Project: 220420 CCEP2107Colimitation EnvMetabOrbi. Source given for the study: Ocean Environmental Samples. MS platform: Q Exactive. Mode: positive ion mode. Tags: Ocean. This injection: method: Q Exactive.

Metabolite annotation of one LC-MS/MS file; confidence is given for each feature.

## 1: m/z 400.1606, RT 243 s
# dominant
113.060 [C6H9O2+],319.118 [C17H19O6+],347.112 [C18H19O7+],365.123 [C18H21O8+],383.134 [C18H23O9+]
# major
259.097 [C15H15O4+],273.112 [C16H17O4+],301.107 [C17H17O5+],301.143,319.154,329.139,337.128 [C17H21O7+],347.150,365.161
Annotation?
Likely formula C18H22O9 ([M+NH4]+, ion C18H26NO9+).

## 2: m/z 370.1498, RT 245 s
# dominant
171.065 [C8H11O4+],335.113 [C17H19O7+],335.150,353.124 [C17H21O8+]
# major
271.133,289.108 [C16H17O5+],289.144,307.118 [C16H19O6+],317.102 [C17H17O6+],317.139,353.161
# minor
185.081 [C9H13O4+],243.102 [C15H15O3+],261.113 [C15H17O4+]
Annotation?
Likely formula C17H20O8 ([M+NH4]+, ion C17H24NO8+).

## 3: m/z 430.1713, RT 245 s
# dominant
331.118 [C18H19O6+],349.128 [C18H21O7+],377.123 [C19H21O8+],395.134 [C19H23O9+]
# major
285.112 [C17H17O4+],289.108 [C16H17O5+],303.123 [C17H19O5+],331.155,335.113 [C17H19O7+],359.112,359.150,367.139 [C18H23O8+],377.161,413.141
What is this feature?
Likely formula C19H24O10 ([M+NH4]+, ion C19H28NO10+).

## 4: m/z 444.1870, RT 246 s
# dominant
345.133 [C19H21O6+],363.144 [C19H23O7+],391.139 [C20H23O8+],409.150 [C20H25O9+]
# major
97.029 [C5H5O2+],173.081 [C8H13O4+],299.128 [C18H19O4+],317.139 [C18H21O5+],327.123 [C19H19O5+],349.129 [C18H21O7+],363.106,373.128 [C20H21O7+],381.155 [C19H25O8+],427.167
What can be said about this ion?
Likely formula C20H26O10 ([M+NH4]+, ion C20H30NO10+).

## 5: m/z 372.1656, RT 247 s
# dominant
89.060 [C4H9O2+],133.086,291.123 [C16H19O5+],319.118 [C17H19O6+],337.128 [C17H21O7+],355.139 [C17H23O8+]
# major
231.102 [C14H15O3+],245.118 [C15H17O3+],273.112 [C16H17O4+],277.107 [C15H17O5+],301.107 [C17H17O5+],309.133 [C16H21O6+],319.154,337.165
Best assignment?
Likely formula C17H22O8 ([M+NH4]+, ion C17H26NO8+).

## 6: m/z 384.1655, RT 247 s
# dominant
303.123 [C17H19O5+],331.118 [C18H19O6+],349.129 [C18H21O7+],367.140 [C18H23O8+]
# major
257.117 [C16H17O3+],275.128 [C16H19O4+],285.112 [C17H17O4+],321.134 [C17H21O6+],331.155,349.166,384.167 [precursor]
# minor
103.039 [C4H7O3+],229.122 [C15H17O2+],243.102 [C15H15O3+]
Annotation?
Composition C18H26NO8+; not identified further.

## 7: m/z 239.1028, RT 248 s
# dominant
161.071 [C9H9N2O+],207.077 [C10H11N2O3+],221.092 [C11H13N2O3+],239.103 [precursor]
# minor
133.076 [C8H9N2+],179.082 [C9H11N2O2+],189.066 [C10H9N2O2+],193.098 [C10H13N2O2+]
# trace
145.076,147.055 [C8H7N2O+],180.089,194.104,208.061
Annotation?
Likely formula C11H14N2O4 ([M+H]+, ion C11H15N2O4+).
Ranked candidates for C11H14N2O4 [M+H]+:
- 3-[5-(3-methoxy-3-oxopropyl)pyrazin-2-yl]propanoic acid, COC(=O)CCc1cnc(CCC(=O)O)cn1: 0.18
- something else: 0.82

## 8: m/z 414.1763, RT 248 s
# dominant
315.123 [C18H19O5+],333.134 [C18H21O6+],361.129 [C19H21O7+],379.139 [C19H23O8+],397.150 [C19H25O9+]
# major
269.117 [C17H17O3+],273.112 [C16H17O4+],287.128 [C17H19O4+],319.118 [C17H19O6+],343.118 [C19H19O6+],351.145 [C18H23O7+],361.166,379.101
# minor
379.177
What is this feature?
Likely formula C19H24O9 ([M+NH4]+, ion C19H28NO9+).
